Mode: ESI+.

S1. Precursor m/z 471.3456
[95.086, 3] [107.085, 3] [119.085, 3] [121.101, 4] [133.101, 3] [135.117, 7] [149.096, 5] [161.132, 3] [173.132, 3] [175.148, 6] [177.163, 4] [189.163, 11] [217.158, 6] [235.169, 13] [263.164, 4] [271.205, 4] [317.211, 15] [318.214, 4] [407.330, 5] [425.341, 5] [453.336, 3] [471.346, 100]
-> Ion formula C30H47O4+; adduct and structure open. (p = 1.00). Eluted at 7.3 min.
Peak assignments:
  471.346: C30H47O4+ precursor
  453.336: C30H45O3+ loss of H2O
  425.341: C29H45O2+ loss of CH2O2
  407.330: C29H43O+ loss of CH2O2 + H2O
  317.211: C20H29O3+
  271.205: C19H27O+
  263.164: C16H23O3+
  235.169: C15H23O2+
  217.158: C15H21O+
  189.163: C14H21+
  177.163: C13H21+
  175.148: C13H19+
  173.132: C13H17+
  161.132: C12H17+
  149.096: C10H13O+
  135.117: C10H15+
  133.101: C10H13+
  121.101: C9H13+
  119.085: C9H11+
  107.085: C8H11+
  95.086: C7H11+

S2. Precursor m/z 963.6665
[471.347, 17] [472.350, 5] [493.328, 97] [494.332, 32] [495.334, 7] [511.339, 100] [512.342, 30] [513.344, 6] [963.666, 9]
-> Ion formula C60H92NaO8+; adduct and structure open. Likely class: Prenol lipids. (p = 0.98). Eluted at 7.3 min.

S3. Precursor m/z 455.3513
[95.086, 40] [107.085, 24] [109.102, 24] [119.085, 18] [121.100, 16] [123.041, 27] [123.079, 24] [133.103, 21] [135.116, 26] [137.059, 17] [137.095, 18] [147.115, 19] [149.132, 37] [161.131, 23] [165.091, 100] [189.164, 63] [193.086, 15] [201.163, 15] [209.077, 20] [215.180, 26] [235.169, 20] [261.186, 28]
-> Ion formula C30H47O3+; adduct and structure open. Likely class: Prenol lipids. (p = 0.99). Eluted at 7.4 min.
Peak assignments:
  261.186: C17H25O2+
  235.169: C15H23O2+
  215.180: C16H23+
  201.163: C15H21+
  193.086: C11H13O3+
  189.164: C14H21+
  165.091: C10H13O2+
  161.131: C12H17+
  149.132: C11H17+
  147.115: C11H15+
  137.095: C9H13O+
  137.059: C8H9O2+
  135.116: C10H15+
  133.103: C10H13+
  123.079: C8H11O+
  121.100: C9H13+
  119.085: C9H11+
  109.102: C8H13+
  107.085: C8H11+
  95.086: C7H11+
Chance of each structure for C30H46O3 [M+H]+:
  Katononic acid, CC1(C(=O)O)CCC2(C)CCC3(C)C(=CCC4C5(C)CCC(=O)C(C)(C)C5CCC43C)C2C1, p=6%
  Betulonic acid, C=C(C)C1CCC2(C(=O)O)CCC3(C)C(CCC4C5(C)CCC(=O)C(C)(C)C5CCC43C)C12, p=4%
  something else, p=90%

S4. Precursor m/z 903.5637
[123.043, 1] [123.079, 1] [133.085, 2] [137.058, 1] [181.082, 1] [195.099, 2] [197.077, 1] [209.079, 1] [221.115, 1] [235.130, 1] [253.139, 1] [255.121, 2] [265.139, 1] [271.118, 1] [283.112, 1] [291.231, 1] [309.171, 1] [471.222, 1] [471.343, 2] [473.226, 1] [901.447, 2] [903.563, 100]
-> No annotation. Eluted at 7.5 min.

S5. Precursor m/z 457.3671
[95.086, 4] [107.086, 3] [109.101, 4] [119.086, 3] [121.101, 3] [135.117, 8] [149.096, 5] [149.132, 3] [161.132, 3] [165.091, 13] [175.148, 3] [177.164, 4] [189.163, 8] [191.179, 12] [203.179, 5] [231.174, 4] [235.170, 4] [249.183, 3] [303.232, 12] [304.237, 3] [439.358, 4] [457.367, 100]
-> Ion formula C30H49O3+; adduct and structure open. Likely class: Prenol lipids. (p = 1.00). Eluted at 7.6 min.
Peak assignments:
  457.367: C30H49O3+ precursor
  439.358: C30H47O2+ loss of H2O
  303.232: C20H31O2+
  249.183: C16H25O2+
  235.170: C15H23O2+
  231.174: C16H23O+
  203.179: C15H23+
  191.179: C14H23+
  189.163: C14H21+
  177.164: C13H21+
  175.148: C13H19+
  165.091: C10H13O2+
  161.132: C12H17+
  149.132: C11H17+
  149.096: C10H13O+
  135.117: C10H15+
  121.101: C9H13+
  119.086: C9H11+
  109.101: C8H13+
  107.086: C8H11+
  95.086: C7H11+

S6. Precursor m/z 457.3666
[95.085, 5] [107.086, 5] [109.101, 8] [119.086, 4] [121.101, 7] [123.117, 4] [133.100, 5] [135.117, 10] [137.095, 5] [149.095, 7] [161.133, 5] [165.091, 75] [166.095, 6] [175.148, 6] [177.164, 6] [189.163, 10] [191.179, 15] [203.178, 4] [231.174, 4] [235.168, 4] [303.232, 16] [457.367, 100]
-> Ion formula C30H49O3+; adduct and structure open. Likely class: Prenol lipids. (p = 1.00). Eluted at 7.6 min.
Peak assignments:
  457.367: C30H49O3+ precursor
  303.232: C20H31O2+
  235.168: C15H23O2+
  231.174: C16H23O+
  203.178: C15H23+
  191.179: C14H23+
  189.163: C14H21+
  177.164: C13H21+
  175.148: C13H19+
  165.091: C10H13O2+
  161.133: C12H17+
  149.095: C10H13O+
  137.095: C9H13O+
  135.117: C10H15+
  133.100: C10H13+
  123.117: C9H15+
  121.101: C9H13+
  119.086: C9H11+
  109.101: C8H13+
  107.086: C8H11+
  95.085: C7H11+

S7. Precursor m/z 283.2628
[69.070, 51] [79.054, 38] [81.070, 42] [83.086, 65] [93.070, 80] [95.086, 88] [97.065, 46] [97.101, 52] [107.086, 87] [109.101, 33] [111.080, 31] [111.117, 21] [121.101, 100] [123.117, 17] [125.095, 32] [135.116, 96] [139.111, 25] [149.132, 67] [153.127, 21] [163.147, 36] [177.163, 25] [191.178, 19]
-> Ion formula C18H35O2+; adduct and structure open. Likely class: Fatty Acyls. (p = 1.00). Eluted at 7.6 min.
Peak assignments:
  153.127: C10H17O+
  149.132: C11H17+
  139.111: C9H15O+
  135.116: C10H15+
  125.095: C8H13O+
  123.117: C9H15+
  121.101: C9H13+
  111.117: C8H15+
  111.080: C7H11O+
  109.101: C8H13+
  107.086: C8H11+
  97.101: C7H13+
  97.065: C6H9O+
  95.086: C7H11+
  93.070: C7H9+
  83.086: C6H11+
  81.070: C6H9+
  79.054: C6H7+
  69.070: C5H9+

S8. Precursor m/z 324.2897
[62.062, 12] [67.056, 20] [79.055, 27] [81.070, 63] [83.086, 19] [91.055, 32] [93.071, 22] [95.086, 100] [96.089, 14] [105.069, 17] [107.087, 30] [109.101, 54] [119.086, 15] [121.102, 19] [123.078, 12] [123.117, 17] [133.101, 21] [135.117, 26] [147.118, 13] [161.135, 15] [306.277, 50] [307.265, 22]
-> Ion formula C20H38NO2+; adduct and structure open. (p = 1.00). Eluted at 7.7 min.
Peak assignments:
  307.265: C20H35O2+ loss of NH3
  306.277: C20H36NO+ loss of H2O
  147.118: C11H15+
  135.117: C10H15+
  133.101: C10H13+
  123.117: C9H15+
  121.102: C9H13+
  119.086: C9H11+
  109.101: C8H13+
  107.087: C8H11+
  105.069: C8H9+
  95.086: C7H11+
  93.071: C7H9+
  91.055: C7H7+
  83.086: C6H11+
  81.070: C6H9+
  79.055: C6H7+
  67.056: C5H7+

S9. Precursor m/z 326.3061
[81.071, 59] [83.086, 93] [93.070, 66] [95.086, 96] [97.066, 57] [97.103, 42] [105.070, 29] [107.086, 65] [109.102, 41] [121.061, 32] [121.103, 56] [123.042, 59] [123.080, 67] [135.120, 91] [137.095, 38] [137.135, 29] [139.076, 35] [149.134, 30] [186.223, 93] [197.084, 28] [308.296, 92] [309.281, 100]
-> Ion formula C20H40NO2+; adduct and structure open. (p = 1.00). Eluted at 8.1 min.
Peak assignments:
  309.281: C20H37O2+ loss of NH3
  308.296: C20H38NO+ loss of H2O
  186.223: C12H28N+
  149.134: C11H17+
  139.076: C8H11O2+
  137.095: C9H13O+
  123.080: C8H11O+
  109.102: C8H13+
  107.086: C8H11+
  105.070: C8H9+
  97.103: C7H13+
  97.066: C6H9O+
  95.086: C7H11+
  93.070: C7H9+
  83.086: C6H11+
  81.071: C6H9+

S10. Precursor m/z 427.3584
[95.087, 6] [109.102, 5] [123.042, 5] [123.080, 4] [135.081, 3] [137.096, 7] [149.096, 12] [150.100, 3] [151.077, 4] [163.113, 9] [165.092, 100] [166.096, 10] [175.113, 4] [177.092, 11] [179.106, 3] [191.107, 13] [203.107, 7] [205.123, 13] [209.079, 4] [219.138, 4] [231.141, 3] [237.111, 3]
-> Ion formula C29H47O2+; adduct and structure open. Likely class: Prenol lipids. (p = 1.00). Eluted at 8.7 min.
Peak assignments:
  205.123: C13H17O2+
  203.107: C13H15O2+
  191.107: C12H15O2+
  177.092: C11H13O2+
  165.092: C10H13O2+
  163.113: C11H15O+
  151.077: C9H11O2+
  149.096: C10H13O+
  137.096: C9H13O+
  123.080: C8H11O+
  109.102: C8H13+
  95.087: C7H11+
Chance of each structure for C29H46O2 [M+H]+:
  CC(C)=CCCC(C)=CCCC(C)CCCC1(C)CCc2c(C)c(O)c(C)c(C)c2O1, p=27%
  CC(C)=CCCC(C)=CCCC(C)=CCCC(C)CCc1c(C)c(O)c(C)c(C)c1O, p=6%
  something else, p=67%

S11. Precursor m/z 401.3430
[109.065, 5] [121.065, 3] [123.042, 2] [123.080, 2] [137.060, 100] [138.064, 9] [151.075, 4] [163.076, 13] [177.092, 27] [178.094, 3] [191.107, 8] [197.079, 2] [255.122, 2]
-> Ion formula C27H45O2+; adduct and structure open. Likely class: Prenol lipids. (p = 0.99). Eluted at 8.8 min.
Peak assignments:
  191.107: C12H15O2+
  177.092: C11H13O2+
  163.076: C10H11O2+
  137.060: C8H9O2+
  109.065: C7H9O+
Chance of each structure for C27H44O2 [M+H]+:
  CC(=CCCC1(C)CCc2cc(O)cc(C)c2O1)CCCC(C)CCCC(C)C, p=30%
  something else, p=70%

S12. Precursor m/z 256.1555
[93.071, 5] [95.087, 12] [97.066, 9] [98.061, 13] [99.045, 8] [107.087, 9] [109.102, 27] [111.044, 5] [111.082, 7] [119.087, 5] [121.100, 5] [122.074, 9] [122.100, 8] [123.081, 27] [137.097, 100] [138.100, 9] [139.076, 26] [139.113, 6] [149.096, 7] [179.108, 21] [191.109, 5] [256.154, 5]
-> Ion formula C13H22NO4+; adduct and structure open. (p = 0.97). Eluted at 11.0 min.
Peak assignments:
  256.154: C13H22NO4+ precursor
  191.109: C12H15O2+ loss of CH7NO2
  179.108: C11H15O2+ loss of C2H7NO2
  149.096: C10H13O+
  139.113: C9H15O+
  139.076: C8H11O2+
  137.097: C9H13O+
  123.081: C8H11O+
  121.100: C9H13+
  119.087: C9H11+
  111.044: C6H7O2+
  109.102: C8H13+
  107.087: C8H11+
  99.045: C5H7O2+
  98.061: C5H8NO+
  97.066: C6H9O+
  95.087: C7H11+
  93.071: C7H9+

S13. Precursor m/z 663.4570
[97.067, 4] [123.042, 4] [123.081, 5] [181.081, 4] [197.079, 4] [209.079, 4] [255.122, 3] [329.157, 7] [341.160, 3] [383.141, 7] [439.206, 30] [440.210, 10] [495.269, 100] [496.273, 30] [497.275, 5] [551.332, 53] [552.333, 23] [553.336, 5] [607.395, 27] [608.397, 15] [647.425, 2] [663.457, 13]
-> Neutral formula C42H63O4P ([M+H]+); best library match Tris(2,4-di-tert-butylphenyl)phosphate, SMILES CC(C)(C)c1ccc(OP(=O)(Oc2ccc(C(C)(C)C)cc2C(C)(C)C)Oc2ccc(C(C)(C)C)cc2C(C)(C)C)c(C(C)(C)C)c1. Class: Organic acids and derivatives > Organic phosphoric acids and derivatives. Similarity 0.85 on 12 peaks. Eluted at 11.5 min.
Peak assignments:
  663.457: C42H64O4P+ precursor
  607.395: C38H56O4P+ loss of C4H8
  551.332: C34H48O4P+
  495.269: C30H40O4P+
  439.206: C26H32O4P+
  383.141: C22H24O4P+

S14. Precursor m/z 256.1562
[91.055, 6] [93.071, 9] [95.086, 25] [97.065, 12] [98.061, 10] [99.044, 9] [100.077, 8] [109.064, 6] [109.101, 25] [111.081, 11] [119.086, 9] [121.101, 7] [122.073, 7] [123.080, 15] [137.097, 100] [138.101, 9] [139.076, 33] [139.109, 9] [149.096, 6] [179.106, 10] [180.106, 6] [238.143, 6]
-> Ion formula C13H22NO4+; adduct and structure open. (p = 0.97). Eluted at 11.5 min.
Peak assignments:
  238.143: C13H20NO3+ loss of H2O
  179.106: C11H15O2+ loss of C2H7NO2
  149.096: C10H13O+
  139.076: C8H11O2+
  137.097: C9H13O+
  123.080: C8H11O+
  121.101: C9H13+
  119.086: C9H11+
  111.081: C7H11O+
  109.101: C8H13+
  109.064: C7H9O+
  100.077: C5H10NO+
  99.044: C5H7O2+
  98.061: C5H8NO+
  97.065: C6H9O+
  95.086: C7H11+
  93.071: C7H9+
  91.055: C7H7+

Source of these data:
Organism: Homo sapiens
Acquired on: maXis
Sample: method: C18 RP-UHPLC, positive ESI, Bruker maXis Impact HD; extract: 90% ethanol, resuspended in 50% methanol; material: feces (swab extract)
Title: feeding study
